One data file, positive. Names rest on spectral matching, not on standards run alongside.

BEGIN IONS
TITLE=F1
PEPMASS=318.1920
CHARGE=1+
225.1121 14 C12H17O4+ loss of C3H11NO2
169.0858 18 C9H13O3+
157.0859 34 C8H13O3+
137.0959 17
125.0598 13 C7H9O2+
123.0806 31
115.0755 46 C6H11O2+
113.0599 21 C6H9O2+
111.0443 12 C6H7O2+
109.0650 19 C7H9O+
101.0601 55 C5H9O2+
99.0443 100 C5H7O2+
97.0651 86 C6H9O+
95.0858 19 C7H11+
END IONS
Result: The ion is C15H28NO6+. Confidence 0.98. RT 751 s.

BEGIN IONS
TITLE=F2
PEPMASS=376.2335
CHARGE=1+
169.0858 36 C9H13O3+
157.0860 40 C8H13O3+
137.0960 30
125.0598 18 C7H9O2+
123.0805 58
115.0755 44 C6H11O2+
113.0599 50 C6H9O2+
111.0807 28 C7H11O+
111.0444 19 C6H7O2+
109.0650 36 C7H9O+
101.0601 46 C5H9O2+
99.0444 100 C5H7O2+
97.0651 100 C6H9O+
95.0858 29 C7H11+
END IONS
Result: C18H34NO7+; most likely C18H30O7 as [M+NH4]+. No structure assigned. Confidence 0.95. RT 752 s.

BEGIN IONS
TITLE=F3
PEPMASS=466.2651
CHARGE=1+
169.0860 17 C9H13O3+
131.0702 16 C6H11O3+
123.0806 52
115.0756 32 C6H11O2+
113.0599 49 C6H9O2+
111.0807 22 C7H11O+
109.0650 29 C7H9O+
101.0601 37 C5H9O2+
99.0444 66 C5H7O2+
97.0651 100 C6H9O+
95.0858 25 C7H11+
69.0699 17 C5H9+
59.0494 19 C3H7O+
55.0545 18 C4H7+
END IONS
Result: C21H40NO10+; most likely C21H36O10 as [M+NH4]+. No structure assigned. Confidence 0.90. RT 751 s.

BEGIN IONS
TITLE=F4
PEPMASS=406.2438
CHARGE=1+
169.0859 90 C9H13O3+
127.0754 18 C7H11O2+
125.0599 21 C7H9O2+
123.0806 52
121.1014 17
115.0756 38 C6H11O2+
113.0600 55 C6H9O2+
111.0807 32 C7H11O+
111.0443 22 C6H7O2+
109.0651 54 C7H9O+
101.0601 48 C5H9O2+
99.0444 54 C5H7O2+
97.0651 100 C6H9O+
95.0858 25 C7H11+
END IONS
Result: C19H36NO8+; most likely C19H32O8 as [M+NH4]+. No structure assigned. Confidence 0.90. RT 759 s.

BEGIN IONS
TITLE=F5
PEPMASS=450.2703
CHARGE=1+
169.0860 19 C9H13O3+
137.0961 15
123.0806 51
115.0756 31 C6H11O2+
113.0600 48 C6H9O2+
111.0807 27 C7H11O+
109.0651 27 C7H9O+
101.0601 37 C5H9O2+
99.0444 69 C5H7O2+
97.0651 100 C6H9O+
95.0858 24 C7H11+
69.0699 16 C5H9+
59.0494 18 C3H7O+
55.0545 16 C4H7+
END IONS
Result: C21H40NO9+; most likely C21H36O9 as [M+NH4]+. No structure assigned. Confidence 0.97. RT 740 s.

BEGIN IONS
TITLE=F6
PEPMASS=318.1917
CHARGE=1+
225.1123 15 C12H17O4+ loss of C3H11NO2
169.0860 18 C9H13O3+
157.0860 34 C8H13O3+
137.0961 18
125.0598 14 C7H9O2+
123.0806 32
115.0756 54 C6H11O2+
113.0599 25 C6H9O2+
111.0443 14 C6H7O2+
109.0651 20 C7H9O+
101.0601 58 C5H9O2+
99.0444 100 C5H7O2+
97.0651 91 C6H9O+
95.0858 20 C7H11+
END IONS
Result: The ion is C15H28NO6+. Confidence 0.98. RT 738 s.

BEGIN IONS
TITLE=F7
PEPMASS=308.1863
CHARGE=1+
308.1857 100 precursor
290.1752 53 C17H24NO3+ loss of H2O
272.1650 4 C17H22NO2+ loss of 2 H2O
244.1697 17 C16H22NO+ loss of CH2O2 + H2O
226.1591 4 C16H20N+ loss of CH6O4
202.1588 33 C14H20N+
169.0859 7 C9H13O3+
164.1069 20 C10H14NO+
160.1117 3 C11H14N+
123.0805 14
122.0966 11 C8H12N+
121.0885 3
109.0650 6 C7H9O+
101.0600 3 C5H9O2+
END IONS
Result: C17H26NO4+; most likely C17H25NO4 as [M+H]+. No structure assigned. Confidence 0.97. RT 760 s.

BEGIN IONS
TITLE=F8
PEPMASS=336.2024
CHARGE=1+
318.2071 19
204.1384 23 C13H18NO+
169.0860 37 C9H13O3+
164.1069 45 C10H14NO+
157.0860 19 C8H13O3+
125.0598 30 C7H9O2+
123.0806 76
115.0756 91 C6H11O2+
111.0444 18 C6H7O2+
109.0651 32 C7H9O+
101.0601 86 C5H9O2+
99.0444 42 C5H7O2+
97.0651 100 C6H9O+
95.0858 20 C7H11+
END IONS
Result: The ion is C15H30NO7+. Confidence 0.98. RT 743 s.

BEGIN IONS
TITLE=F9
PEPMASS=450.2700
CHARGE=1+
169.0859 21 C9H13O3+
157.0860 17 C8H13O3+
123.0806 54
115.0755 33 C6H11O2+
113.0599 52 C6H9O2+
111.0807 31 C7H11O+
109.0651 29 C7H9O+
101.0601 37 C5H9O2+
99.0808 15 C6H11O+
99.0444 76 C5H7O2+
97.0651 100 C6H9O+
95.0858 26 C7H11+
59.0494 17 C3H7O+
55.0545 17 C4H7+
END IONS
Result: C21H40NO9+; most likely C21H36O9 as [M+NH4]+. No structure assigned. Confidence 0.97. RT 753 s.

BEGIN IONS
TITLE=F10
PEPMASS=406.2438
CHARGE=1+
169.0859 90 C9H13O3+
127.0754 19 C7H11O2+
125.0598 21 C7H9O2+
123.0806 55
121.1013 19
115.0755 39 C6H11O2+
113.0599 56 C6H9O2+
111.0807 31 C7H11O+
111.0443 20 C6H7O2+
109.0651 56 C7H9O+
101.0601 46 C5H9O2+
99.0444 55 C5H7O2+
97.0651 100 C6H9O+
95.0858 26 C7H11+
END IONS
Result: C19H36NO8+; most likely C19H32O8 as [M+NH4]+. No structure assigned. Confidence 0.90. RT 738 s.

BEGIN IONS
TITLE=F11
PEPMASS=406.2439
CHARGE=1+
169.0859 81 C9H13O3+
127.0753 17 C7H11O2+
125.0599 19 C7H9O2+
123.0805 55
115.0756 35 C6H11O2+
113.0599 54 C6H9O2+
111.0807 31 C7H11O+
111.0443 20 C6H7O2+
109.0651 52 C7H9O+
101.0601 40 C5H9O2+
99.0808 16 C6H11O+
99.0444 51 C5H7O2+
97.0651 100 C6H9O+
95.0858 25 C7H11+
END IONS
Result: C19H36NO8+; most likely C19H32O8 as [M+NH4]+. No structure assigned. Confidence 0.90. RT 752 s.

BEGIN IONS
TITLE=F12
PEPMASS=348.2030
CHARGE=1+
313.1643 8 C16H25O6+ loss of H2O + NH3
169.0859 100 C9H13O3+
127.0754 8 C7H11O2+
125.0598 7 C7H9O2+
123.0805 19
115.0755 10 C6H11O2+
113.0599 21 C6H9O2+
111.0807 14 C7H11O+
111.0444 9 C6H7O2+
109.0651 39 C7H9O+
101.0601 22 C5H9O2+
99.0443 16 C5H7O2+
97.0651 26 C6H9O+
95.0858 8 C7H11+
END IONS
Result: C16H30NO7+; most likely C16H26O7 as [M+NH4]+. No structure assigned. Confidence 0.96. RT 749 s.

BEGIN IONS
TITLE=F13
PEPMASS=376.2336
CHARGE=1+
169.0860 34 C9H13O3+
157.0860 41 C8H13O3+
137.0961 25
125.0598 20 C7H9O2+
123.0806 59
115.0756 41 C6H11O2+
113.0600 53 C6H9O2+
111.0807 27 C7H11O+
111.0444 20 C6H7O2+
109.0651 38 C7H9O+
101.0601 47 C5H9O2+
99.0444 100 C5H7O2+
97.0652 98 C6H9O+
95.0858 28 C7H11+
END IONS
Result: C18H34NO7+; most likely C18H30O7 as [M+NH4]+. No structure assigned. Confidence 0.95. RT 746 s.

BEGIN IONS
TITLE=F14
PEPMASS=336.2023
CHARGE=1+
318.2071 18
204.1383 22 C13H18NO+
169.0859 34 C9H13O3+
164.1069 44 C10H14NO+
157.0859 21 C8H13O3+
125.0598 33 C7H9O2+
123.0806 85
115.0756 90 C6H11O2+
111.0443 19 C6H7O2+
109.0651 33 C7H9O+
101.0601 91 C5H9O2+
99.0444 41 C5H7O2+
97.0651 100 C6H9O+
95.0858 20 C7H11+
END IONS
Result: The ion is C15H30NO7+. Confidence 0.98. RT 755 s.

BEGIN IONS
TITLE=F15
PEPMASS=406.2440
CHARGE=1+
169.0859 94 C9H13O3+
127.0754 18 C7H11O2+
125.0598 19 C7H9O2+
123.0806 51
115.0756 40 C6H11O2+
113.0600 52 C6H9O2+
111.0807 31 C7H11O+
111.0443 23 C6H7O2+
109.0651 53 C7H9O+
101.0601 45 C5H9O2+
99.0807 17 C6H11O+
99.0444 53 C5H7O2+
97.0651 100 C6H9O+
95.0858 25 C7H11+
END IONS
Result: C19H36NO8+; most likely C19H32O8 as [M+NH4]+. No structure assigned. Confidence 0.90. RT 746 s.

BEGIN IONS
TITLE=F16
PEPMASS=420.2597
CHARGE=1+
169.0859 27 C9H13O3+
157.0861 24 C8H13O3+
125.0598 18 C7H9O2+
123.0806 56
121.1014 17
115.0756 35 C6H11O2+
113.0600 48 C6H9O2+
111.0807 35 C7H11O+
109.0651 30 C7H9O+
101.0601 40 C5H9O2+
99.0444 80 C5H7O2+
97.0651 100 C6H9O+
95.0858 29 C7H11+
55.0545 18 C4H7+
END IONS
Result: C20H38NO8+; most likely C20H34O8 as [M+NH4]+. No structure assigned. Confidence 0.94. RT 743 s.

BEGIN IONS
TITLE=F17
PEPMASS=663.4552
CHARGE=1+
663.4548 13 precursor
607.3911 40 C38H56O4P+ loss of C4H8
551.3281 50 C34H48O4P+
495.2653 100 C30H40O4P+
439.2027 58 C26H32O4P+
383.1407 35 C22H24O4P+
327.0780 14
57.0701 13
55.0290 6
END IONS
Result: [M+H]+ of Tris(2,4-di-tert-butylphenyl)phosphate (C42H63O4P); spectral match. c1cc(C(C)(C)C)cc(C(C)(C)C)c1OP(=O)(Oc1ccc(C(C)(C)C)cc1C(C)(C)C)Oc1ccc(C(C)(C)C)cc1C(C)(C)C. (Organic acids and derivatives > Organic phosphoric acids and derivatives). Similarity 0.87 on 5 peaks. RT 740 s.

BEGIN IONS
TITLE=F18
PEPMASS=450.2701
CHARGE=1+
169.0858 16 C9H13O3+
157.0861 14 C8H13O3+
137.0959 14
123.0806 50
115.0756 33 C6H11O2+
113.0600 48 C6H9O2+
111.0807 28 C7H11O+
109.0651 26 C7H9O+
101.0601 36 C5H9O2+
99.0444 70 C5H7O2+
97.0651 100 C6H9O+
95.0858 24 C7H11+
59.0493 15 C3H7O+
55.0545 16 C4H7+
END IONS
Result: C21H40NO9+; most likely C21H36O9 as [M+NH4]+. No structure assigned. Confidence 0.97. RT 759 s.

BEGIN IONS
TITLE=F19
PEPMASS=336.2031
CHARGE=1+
318.2071 18
204.1384 22 C13H18NO+
169.0859 40 C9H13O3+
164.1070 46 C10H14NO+
157.0860 23 C8H13O3+
125.0598 33 C7H9O2+
123.0806 82
115.0756 95 C6H11O2+
111.0444 20 C6H7O2+
109.0651 33 C7H9O+
101.0601 93 C5H9O2+
99.0444 44 C5H7O2+
97.0651 100 C6H9O+
95.0858 19 C7H11+
END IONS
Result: The ion is C15H30NO7+. Confidence 0.98. RT 749 s.

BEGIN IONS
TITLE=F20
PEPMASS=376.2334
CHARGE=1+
169.0858 31 C9H13O3+
157.0860 39 C8H13O3+
137.0960 26
125.0597 21 C7H9O2+
123.0806 56
121.1013 21
115.0756 44 C6H11O2+
113.0600 51 C6H9O2+
111.0807 27 C7H11O+
109.0650 32 C7H9O+
101.0601 47 C5H9O2+
99.0443 100 C5H7O2+
97.0651 98 C6H9O+
95.0858 27 C7H11+
END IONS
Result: C18H34NO7+; most likely C18H30O7 as [M+NH4]+. No structure assigned. Confidence 0.95. RT 739 s.

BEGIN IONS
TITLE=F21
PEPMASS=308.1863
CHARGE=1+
308.1858 100 precursor
290.1754 51 C17H24NO3+ loss of H2O
272.1648 5 C17H22NO2+ loss of 2 H2O
244.1699 15 C16H22NO+ loss of CH2O2 + H2O
226.1591 4 C16H20N+ loss of CH6O4
202.1589 31 C14H20N+
169.0859 6 C9H13O3+
164.1069 19 C10H14NO+
160.1112 3 C11H14N+
123.0806 13
122.0966 11 C8H12N+
109.0651 5 C7H9O+
101.0602 3 C5H9O2+
97.0652 3 C6H9O+
END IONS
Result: C17H26NO4+; most likely C17H25NO4 as [M+H]+. No structure assigned. Confidence 0.97. RT 742 s.

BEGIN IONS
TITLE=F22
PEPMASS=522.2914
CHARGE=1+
169.0860 18 C9H13O3+
137.0961 19
125.0599 15 C7H9O2+
123.0806 55
115.0756 28 C6H11O2+
113.0600 39 C6H9O2+
111.0807 24 C7H11O+
109.1014 15 C8H13+
109.0652 26 C7H9O+
101.0601 34 C5H9O2+
99.0444 56 C5H7O2+
97.0652 100 C6H9O+
95.0858 22 C7H11+
55.0545 14 C4H7+
END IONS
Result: C24H44NO11+; most likely C24H40O11 as [M+NH4]+. No structure assigned. Confidence 0.73. RT 760 s.

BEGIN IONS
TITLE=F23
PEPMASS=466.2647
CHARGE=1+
169.0860 15 C9H13O3+
123.0806 50
115.0756 38 C6H11O2+
113.0600 51 C6H9O2+
111.0807 24 C7H11O+
109.1016 15 C8H13+
109.0651 27 C7H9O+
101.0601 42 C5H9O2+
99.0444 62 C5H7O2+
97.0651 100 C6H9O+
95.0858 26 C7H11+
69.0699 16 C5H9+
59.0494 17 C3H7O+
55.0545 17 C4H7+
END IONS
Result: C21H40NO10+; most likely C21H36O10 as [M+NH4]+. No structure assigned. Confidence 0.90. RT 757 s.

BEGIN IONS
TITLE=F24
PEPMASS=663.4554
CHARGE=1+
663.4561 14 precursor
607.3916 39 C38H56O4P+ loss of C4H8
551.3286 51 C34H48O4P+
495.2657 100 C30H40O4P+
439.2032 58 C26H32O4P+
383.1411 32 C22H24O4P+
327.0784 14
57.0696 12
55.0289 6
END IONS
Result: [M+H]+ of Tris(2,4-di-tert-butylphenyl)phosphate (C42H63O4P); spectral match. CC(C)(C)c1ccc(OP(=O)(Oc2ccc(C(C)(C)C)cc2C(C)(C)C)Oc2ccc(C(C)(C)C)cc2C(C)(C)C)c(C(C)(C)C)c1. Compound class: Organic acids and derivatives > Organic phosphoric acids and derivatives. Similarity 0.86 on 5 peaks. RT 745 s.

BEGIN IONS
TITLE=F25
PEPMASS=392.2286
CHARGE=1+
169.0860 21 C9H13O3+
157.0861 16 C8H13O3+
137.0960 17
125.0599 17 C7H9O2+
123.0806 46
115.0756 35 C6H11O2+
113.0600 57 C6H9O2+
111.0808 27 C7H11O+
111.0444 16 C6H7O2+
109.0652 33 C7H9O+
101.0601 46 C5H9O2+
99.0444 57 C5H7O2+
97.0652 100 C6H9O+
95.0858 19 C7H11+
END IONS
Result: C18H34NO8+; most likely C18H30O8 as [M+NH4]+. No structure assigned. Confidence 0.92. RT 745 s.

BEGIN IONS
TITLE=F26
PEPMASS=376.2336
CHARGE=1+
169.0859 34 C9H13O3+
157.0860 38 C8H13O3+
137.0960 27
123.0806 62
121.1013 20
115.0755 45 C6H11O2+
113.0599 47 C6H9O2+
111.0807 25 C7H11O+
111.0443 21 C6H7O2+
109.0651 33 C7H9O+
101.0601 48 C5H9O2+
99.0443 100 C5H7O2+
97.0651 100 C6H9O+
95.0858 31 C7H11+
END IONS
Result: C18H34NO7+; most likely C18H30O7 as [M+NH4]+. No structure assigned. Confidence 0.95. RT 758 s.

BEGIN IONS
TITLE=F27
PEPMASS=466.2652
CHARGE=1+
169.0860 17 C9H13O3+
123.0806 50
115.0756 34 C6H11O2+
113.0600 46 C6H9O2+
111.0807 24 C7H11O+
109.0651 26 C7H9O+
101.0601 41 C5H9O2+
99.0444 65 C5H7O2+
97.0652 100 C6H9O+
95.0858 25 C7H11+
69.0699 15 C5H9+
59.0494 20 C3H7O+
57.0338 16 C3H5O+
55.0545 16 C4H7+
END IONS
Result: C21H40NO10+; most likely C21H36O10 as [M+NH4]+. No structure assigned. Confidence 0.90. RT 744 s.

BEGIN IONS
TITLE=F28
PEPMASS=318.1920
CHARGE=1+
225.1125 13 C12H17O4+ loss of C3H11NO2
169.0861 17 C9H13O3+
157.0861 36 C8H13O3+
137.0961 19
125.0598 14 C7H9O2+
123.0806 31
115.0756 52 C6H11O2+
113.0600 21 C6H9O2+
111.0444 12 C6H7O2+
109.0651 20 C7H9O+
101.0601 59 C5H9O2+
99.0444 100 C5H7O2+
97.0652 87 C6H9O+
95.0858 19 C7H11+
END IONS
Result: The ion is C15H28NO6+. Confidence 0.98. RT 745 s.

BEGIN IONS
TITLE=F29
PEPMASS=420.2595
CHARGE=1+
169.0859 26 C9H13O3+
157.0860 21 C8H13O3+
137.0960 19
125.0599 20 C7H9O2+
123.0806 58
115.0756 37 C6H11O2+
113.0600 52 C6H9O2+
111.0807 33 C7H11O+
109.0651 29 C7H9O+
101.0601 41 C5H9O2+
99.0808 20 C6H11O+
99.0444 85 C5H7O2+
97.0651 100 C6H9O+
95.0858 26 C7H11+
END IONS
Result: C20H38NO8+; most likely C20H34O8 as [M+NH4]+. No structure assigned. Confidence 0.94. RT 753 s.

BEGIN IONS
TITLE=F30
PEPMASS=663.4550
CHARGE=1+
663.4557 14 precursor
607.3911 38 C38H56O4P+ loss of C4H8
551.3280 52 C34H48O4P+
495.2651 100 C30H40O4P+
439.2028 61 C26H32O4P+
383.1406 35 C22H24O4P+
327.0783 14
123.0806 4
97.0651 4
57.0693 13
55.0287 6
END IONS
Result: [M+H]+ of C42H63O4P. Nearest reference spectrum Tris(2,4-di-tert-butylphenyl)phosphate, CC(C)(C)c1ccc(OP(=O)(Oc2ccc(C(C)(C)C)cc2C(C)(C)C)Oc2ccc(C(C)(C)C)cc2C(C)(C)C)c(C(C)(C)C)c1; the fit is partial, so an isomer is as likely. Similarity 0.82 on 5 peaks. RT 758 s.

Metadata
Listed for the study as a whole: environmental samples, Synechococcus
Instrument: Q Exactive
Method: positive mode, Q Exactive, MS2 DDA
Material: marine DOM extract only
Data set: DOM LCMS Interlab Ring Trial - Lab 2
